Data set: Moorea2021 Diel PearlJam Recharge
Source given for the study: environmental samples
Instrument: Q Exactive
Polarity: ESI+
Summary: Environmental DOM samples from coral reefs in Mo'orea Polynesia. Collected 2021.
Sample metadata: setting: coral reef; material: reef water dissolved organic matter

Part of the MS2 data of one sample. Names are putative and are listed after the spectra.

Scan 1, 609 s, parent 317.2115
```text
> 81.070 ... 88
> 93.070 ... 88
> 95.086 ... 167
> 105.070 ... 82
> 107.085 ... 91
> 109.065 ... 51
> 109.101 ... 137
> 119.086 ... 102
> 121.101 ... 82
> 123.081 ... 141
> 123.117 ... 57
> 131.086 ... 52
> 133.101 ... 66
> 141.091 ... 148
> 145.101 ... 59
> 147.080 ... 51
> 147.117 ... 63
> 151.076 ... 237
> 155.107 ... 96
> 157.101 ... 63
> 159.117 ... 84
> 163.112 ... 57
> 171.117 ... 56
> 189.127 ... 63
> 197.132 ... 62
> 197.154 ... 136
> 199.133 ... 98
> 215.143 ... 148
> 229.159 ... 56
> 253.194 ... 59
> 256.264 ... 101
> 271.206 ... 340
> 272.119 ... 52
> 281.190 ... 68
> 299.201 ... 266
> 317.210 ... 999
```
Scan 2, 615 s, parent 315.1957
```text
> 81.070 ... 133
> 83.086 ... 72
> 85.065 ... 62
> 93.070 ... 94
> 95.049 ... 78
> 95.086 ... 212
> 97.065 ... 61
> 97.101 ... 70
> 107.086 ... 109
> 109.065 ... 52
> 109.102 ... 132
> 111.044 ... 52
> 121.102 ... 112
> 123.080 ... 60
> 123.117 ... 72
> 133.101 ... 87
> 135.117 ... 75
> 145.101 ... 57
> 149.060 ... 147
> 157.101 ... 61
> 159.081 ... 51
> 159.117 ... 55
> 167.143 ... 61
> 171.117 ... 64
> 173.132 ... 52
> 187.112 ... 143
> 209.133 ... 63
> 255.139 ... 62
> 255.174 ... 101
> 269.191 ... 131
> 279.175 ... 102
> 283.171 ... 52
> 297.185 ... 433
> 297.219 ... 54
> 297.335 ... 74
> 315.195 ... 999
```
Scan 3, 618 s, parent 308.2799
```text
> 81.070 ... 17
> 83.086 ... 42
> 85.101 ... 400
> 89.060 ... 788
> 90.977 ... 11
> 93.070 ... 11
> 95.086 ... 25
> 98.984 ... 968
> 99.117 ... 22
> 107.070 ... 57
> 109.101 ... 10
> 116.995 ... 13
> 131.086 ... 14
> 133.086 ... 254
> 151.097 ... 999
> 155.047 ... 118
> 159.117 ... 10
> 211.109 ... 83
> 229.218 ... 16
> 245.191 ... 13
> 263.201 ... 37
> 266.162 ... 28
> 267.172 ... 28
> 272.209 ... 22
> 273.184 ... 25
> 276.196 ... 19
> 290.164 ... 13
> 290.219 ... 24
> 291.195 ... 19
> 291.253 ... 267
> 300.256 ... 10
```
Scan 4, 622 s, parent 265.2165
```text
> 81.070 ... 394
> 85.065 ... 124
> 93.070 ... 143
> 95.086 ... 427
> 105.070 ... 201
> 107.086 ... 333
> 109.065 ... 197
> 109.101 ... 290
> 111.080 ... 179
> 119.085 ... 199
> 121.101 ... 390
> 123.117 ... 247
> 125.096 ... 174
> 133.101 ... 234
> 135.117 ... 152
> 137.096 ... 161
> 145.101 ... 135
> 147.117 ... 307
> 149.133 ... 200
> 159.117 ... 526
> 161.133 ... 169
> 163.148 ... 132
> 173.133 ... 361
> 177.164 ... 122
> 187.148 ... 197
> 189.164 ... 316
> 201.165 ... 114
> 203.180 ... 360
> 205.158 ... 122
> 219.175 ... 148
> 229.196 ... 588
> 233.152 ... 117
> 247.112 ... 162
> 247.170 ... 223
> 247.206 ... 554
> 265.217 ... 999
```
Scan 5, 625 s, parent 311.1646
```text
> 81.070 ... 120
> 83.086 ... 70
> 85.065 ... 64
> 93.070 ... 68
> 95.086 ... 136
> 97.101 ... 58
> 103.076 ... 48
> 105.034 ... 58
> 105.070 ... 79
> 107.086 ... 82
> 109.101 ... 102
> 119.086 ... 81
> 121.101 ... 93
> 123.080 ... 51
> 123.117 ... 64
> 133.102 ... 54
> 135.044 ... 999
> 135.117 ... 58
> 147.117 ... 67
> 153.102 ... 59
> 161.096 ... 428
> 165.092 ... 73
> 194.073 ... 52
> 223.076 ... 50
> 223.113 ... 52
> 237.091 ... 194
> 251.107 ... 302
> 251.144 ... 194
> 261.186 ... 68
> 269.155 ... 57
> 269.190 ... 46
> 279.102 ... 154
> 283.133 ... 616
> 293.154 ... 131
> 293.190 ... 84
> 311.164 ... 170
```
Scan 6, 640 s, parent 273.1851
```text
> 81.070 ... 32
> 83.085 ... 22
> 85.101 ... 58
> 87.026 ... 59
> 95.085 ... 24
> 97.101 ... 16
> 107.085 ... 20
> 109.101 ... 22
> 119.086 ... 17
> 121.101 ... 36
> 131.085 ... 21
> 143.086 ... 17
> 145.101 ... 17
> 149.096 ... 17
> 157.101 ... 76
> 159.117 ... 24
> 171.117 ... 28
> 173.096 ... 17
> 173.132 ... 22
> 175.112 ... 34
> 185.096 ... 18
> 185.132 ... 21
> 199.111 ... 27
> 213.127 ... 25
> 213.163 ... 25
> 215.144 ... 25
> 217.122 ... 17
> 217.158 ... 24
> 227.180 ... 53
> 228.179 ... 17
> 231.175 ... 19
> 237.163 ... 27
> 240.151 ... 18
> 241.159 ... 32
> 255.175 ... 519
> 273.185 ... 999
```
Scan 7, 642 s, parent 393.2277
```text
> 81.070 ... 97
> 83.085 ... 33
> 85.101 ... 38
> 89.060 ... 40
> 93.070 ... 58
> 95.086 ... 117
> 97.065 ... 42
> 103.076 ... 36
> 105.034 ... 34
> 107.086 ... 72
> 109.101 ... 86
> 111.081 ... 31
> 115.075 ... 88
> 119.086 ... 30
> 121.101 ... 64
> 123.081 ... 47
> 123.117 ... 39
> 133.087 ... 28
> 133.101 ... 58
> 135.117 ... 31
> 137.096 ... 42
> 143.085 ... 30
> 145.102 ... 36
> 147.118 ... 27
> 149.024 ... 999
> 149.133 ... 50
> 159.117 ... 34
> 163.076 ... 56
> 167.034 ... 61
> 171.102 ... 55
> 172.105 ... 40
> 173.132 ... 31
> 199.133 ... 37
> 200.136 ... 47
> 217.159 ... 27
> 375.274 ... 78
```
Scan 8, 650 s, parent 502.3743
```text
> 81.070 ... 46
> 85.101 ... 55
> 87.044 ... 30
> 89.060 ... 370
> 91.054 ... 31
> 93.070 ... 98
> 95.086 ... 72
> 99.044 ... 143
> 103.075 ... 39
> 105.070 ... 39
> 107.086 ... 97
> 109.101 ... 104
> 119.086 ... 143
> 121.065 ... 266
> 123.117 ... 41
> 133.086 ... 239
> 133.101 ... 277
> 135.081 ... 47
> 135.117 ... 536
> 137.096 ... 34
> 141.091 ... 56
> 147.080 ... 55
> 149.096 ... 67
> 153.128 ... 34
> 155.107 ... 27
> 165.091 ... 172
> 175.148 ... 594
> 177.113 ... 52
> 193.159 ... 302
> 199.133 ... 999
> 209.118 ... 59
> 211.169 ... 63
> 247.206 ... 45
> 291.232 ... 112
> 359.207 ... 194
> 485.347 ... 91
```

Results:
1 (317.2115): Ion formula C20H29O3+; adduct and structure open.
Annotated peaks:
  81.070 C6H9+
  93.070 C7H9+
  95.086 C7H11+
  105.070 C8H9+
  107.085 C8H11+
  109.065 C7H9O+
  109.101 C8H13+
  119.086 C9H11+ (C11H18O3 lost)
  121.101 C9H13+ (C11H16O3 lost)
  123.081 C8H11O+ (C12H18O2 lost)
  123.117 C9H15+ (C11H14O3 lost)
  131.086 C10H11+ (C10H18O3 lost)
  133.101 C10H13+ (C10H16O3 lost)
  141.091 C8H13O2+ (C12H16O lost)
  145.101 C11H13+ (C9H16O3 lost)
  147.080 C10H11O+ (C10H18O2 lost)
  147.117 C11H15+ (C9H14O3 lost)
  151.076 C9H11O2+ (C11H18O lost)
  155.107 C9H15O2+ (C11H14O lost)
  157.101 C12H13+ (C8H16O3 lost)
  159.117 C12H15+ (C8H14O3 lost)
  163.112 C11H15O+ (C9H14O2 lost)
  171.117 C13H15+ (C7H14O3 lost)
  189.127 C13H17O+ (C7H12O2 lost)
  197.132 C15H17+ (C5H12O3 lost)
  197.154 C12H21O2+ (C8H8O lost)
  199.133 C11H19O3+ (C9H10 lost)
  215.143 C15H19O+ (C5H10O2 lost)
  229.159 C16H21O+ (C4H8O2 lost)
  271.206 C19H27O+ (CH2O2 lost)
  281.190 C20H25O+ (2 H2O lost)
  299.201 C20H27O2+ (H2O lost)
  317.210 C20H29O3+ precursor
2 (315.1957): Ion formula C20H27O3+; adduct and structure open.
Annotated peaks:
  81.070 C6H9+
  83.086 C6H11+
  85.065 C5H9O+
  93.070 C7H9+
  95.049 C6H7O+
  95.086 C7H11+
  97.065 C6H9O+
  97.101 C7H13+
  107.086 C8H11+
  109.065 C7H9O+
  109.102 C8H13+
  111.044 C6H7O2+
  121.102 C9H13+ (C11H14O3 lost)
  123.080 C8H11O+ (C12H16O2 lost)
  123.117 C9H15+ (C11H12O3 lost)
  133.101 C10H13+ (C10H14O3 lost)
  135.117 C10H15+ (C10H12O3 lost)
  145.101 C11H13+ (C9H14O3 lost)
  149.060 C9H9O2+ (C11H18O lost)
  157.101 C12H13+ (C8H14O3 lost)
  159.081 C11H11O+ (C9H16O2 lost)
  159.117 C12H15+ (C8H12O3 lost)
  167.143 C11H19O+ (C9H8O2 lost)
  171.117 C13H15+ (C7H12O3 lost)
  173.132 C13H17+ (C7H10O3 lost)
  187.112 C13H15O+ (C7H12O2 lost)
  209.133 C16H17+ (C4H10O3 lost)
  255.139 C17H19O2+ (C3H8O lost)
  255.174 C18H23O+ (C2H4O2 lost)
  269.191 C19H25O+ (CH2O2 lost)
  279.175 C20H23O+ (2 H2O lost)
  297.185 C20H25O2+ (H2O lost)
  315.195 C20H27O3+ precursor
3 (308.2799): Ion C16H38NO4+, likely [M+NH4]+ of C16H34O4; structure open.
Ranked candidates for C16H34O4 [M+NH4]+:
  2-[2-(2-decoxyethoxy)ethoxy]ethanol, CCCCCCCCCCOCCOCCOCCO 0.18
  2-[2-[2-(8-methylnonoxy)ethoxy]ethoxy]ethanol, CC(C)CCCCCCCOCCOCCOCCO 0.08
  2-[2-[2-(2-methylnonoxy)ethoxy]ethoxy]ethanol, CCCCCCCC(C)COCCOCCOCCO 0.04
  2-[2-[2-(3-methylnonoxy)ethoxy]ethoxy]ethanol, CCCCCCC(C)CCOCCOCCOCCO 0.03
  other 0.67
Annotated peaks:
  83.086 C6H11+
  85.101 C6H13+
  107.070 C4H11O3+
  151.097 C6H15O4+ (C10H23N lost)
  291.253 C16H35O4+ (NH3 lost)
4 (265.2165): Ion formula C17H29O2+; adduct and structure open.
Annotated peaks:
  81.070 C6H9+ (C11H20O2 lost)
  85.065 C5H9O+ (C12H20O lost)
  93.070 C7H9+ (C10H20O2 lost)
  95.086 C7H11+ (C10H18O2 lost)
  105.070 C8H9+ (C9H20O2 lost)
  107.086 C8H11+ (C9H18O2 lost)
  109.065 C7H9O+ (C10H20O lost)
  109.101 C8H13+ (C9H16O2 lost)
  111.080 C7H11O+ (C10H18O lost)
  119.085 C9H11+ (C8H18O2 lost)
  121.101 C9H13+ (C8H16O2 lost)
  123.117 C9H15+ (C8H14O2 lost)
  125.096 C8H13O+ (C9H16O lost)
  133.101 C10H13+ (C7H16O2 lost)
  135.117 C10H15+ (C7H14O2 lost)
  137.096 C9H13O+ (C8H16O lost)
  145.101 C11H13+ (C6H16O2 lost)
  147.117 C11H15+ (C6H14O2 lost)
  149.133 C11H17+ (C6H12O2 lost)
  161.133 C12H17+ (C5H12O2 lost)
  163.148 C12H19+ (C5H10O2 lost)
  177.164 C13H21+ (C4H8O2 lost)
  187.148 C14H19+ (C3H10O2 lost)
  189.164 C14H21+ (C3H8O2 lost)
  203.180 C15H23+ (C2H6O2 lost)
  205.158 C14H21O+ (C3H8O lost)
  219.175 C15H23O+ (C2H6O lost)
  229.196 C17H25+ (2 H2O lost)
  247.206 C17H27O+ (H2O lost)
  265.217 C17H29O2+ precursor
5 (311.1646): Ion formula C20H23O3+; adduct and structure open.
Annotated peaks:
  81.070 C6H9+
  83.086 C6H11+
  85.065 C5H9O+
  93.070 C7H9+
  95.086 C7H11+
  97.101 C7H13+
  103.076 C5H11O2+
  105.034 C7H5O+
  105.070 C8H9+
  107.086 C8H11+
  109.101 C8H13+
  119.086 C9H11+ (C11H12O3 lost)
  121.101 C9H13+ (C11H10O3 lost)
  123.080 C8H11O+ (C12H12O2 lost)
  123.117 C9H15+ (C11H8O3 lost)
  133.102 C10H13+ (C10H10O3 lost)
  135.044 C8H7O2+ (C12H16O lost)
  135.117 C10H15+ (C10H8O3 lost)
  147.117 C11H15+ (C9H8O3 lost)
  161.096 C11H13O+ (C9H10O2 lost)
  165.092 C10H13O2+ (C10H10O lost)
  223.076 C15H11O2+ (C5H12O lost)
  223.113 C16H15O+ (C4H8O2 lost)
  237.091 C16H13O2+ (C4H10O lost)
  251.107 C17H15O2+ (C3H8O lost)
  251.144 C18H19O+ (C2H4O2 lost)
  269.155 C18H21O2+ (C2H2O lost)
  283.133 C18H19O3+ (C2H4 lost)
  293.154 C20H21O2+ (H2O lost)
  311.164 C20H23O3+ precursor
6 (273.1851): Ion formula C18H25O2+; adduct and structure open.
Ranked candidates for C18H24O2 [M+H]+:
  Galaxolidone, CC1COC(=O)c2cc3c(cc21)C(C)(C)C(C)C3(C)C 0.04
  C=CC=CC=C(C)C=CC1=C(C)C(=O)C(O)CC1(C)C 0.04
  C=CCCC1=C2C(=O)C(C)(C)CC2C(O)C(=C)C12CC2 0.03
  other 0.89
Annotated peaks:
  81.070 C6H9+ (C12H16O2 lost)
  83.085 C6H11+ (C12H14O2 lost)
  85.101 C6H13+ (C12H12O2 lost)
  95.085 C7H11+ (C11H14O2 lost)
  109.101 C8H13+ (C10H12O2 lost)
  121.101 C9H13+ (C9H12O2 lost)
  131.085 C10H11+ (C8H14O2 lost)
  157.101 C12H13+ (C6H12O2 lost)
  159.117 C12H15+ (C6H10O2 lost)
  171.117 C13H15+ (C5H10O2 lost)
  173.132 C13H17+ (C5H8O2 lost)
  175.112 C12H15O+ (C6H10O lost)
  199.111 C14H15O+ (C4H10O lost)
  213.127 C15H17O+ (C3H8O lost)
  215.144 C15H19O+ (C3H6O lost)
  217.158 C15H21O+ (C3H4O lost)
  227.180 C17H23+ (CH2O2 lost)
  237.163 C18H21+ (2 H2O lost)
  241.159 C17H21O+ (CH4O lost)
  255.175 C18H23O+ (H2O lost)
  273.185 C18H25O2+ precursor
7 (393.2277): Ion C22H33O6+, likely [M+H]+ of C22H32O6; structure open.
Annotated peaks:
  81.070 C6H9+
  93.070 C7H9+
  95.086 C7H11+
  97.065 C6H9O+
  107.086 C8H11+
  109.101 C8H13+
  115.075 C6H11O2+
  121.101 C9H13+
  123.081 C8H11O+
  133.101 C10H13+
  137.096 C9H13O+
  149.024 C8H5O3+
  149.133 C11H17+
  163.076 C10H11O2+
  167.034 C8H7O4+
  171.102 C9H15O3+
8 (502.3743): Best ion formula, uncertain: C27H52NO7+.
Annotated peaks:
  81.070 C6H9+
  85.101 C6H13+
  93.070 C7H9+
  95.086 C7H11+
  99.044 C5H7O2+
  107.086 C8H11+
  109.101 C8H13+
  119.086 C9H11+
  121.065 C8H9O+
  123.117 C9H15+
  133.101 C10H13+
  135.081 C9H11O+
  135.117 C10H15+
  141.091 C8H13O2+
  147.080 C10H11O+
  149.096 C10H13O+
  165.091 C10H13O2+
  175.148 C13H19+
  193.159 C13H21O+
  199.133 C11H19O3+
  209.118 C12H17O3+
  211.169 C13H23O2+
  247.206 C17H27O+
  359.207 C18H31O7+ (C9H21N lost)
  485.347 C27H49O7+ (NH3 lost)
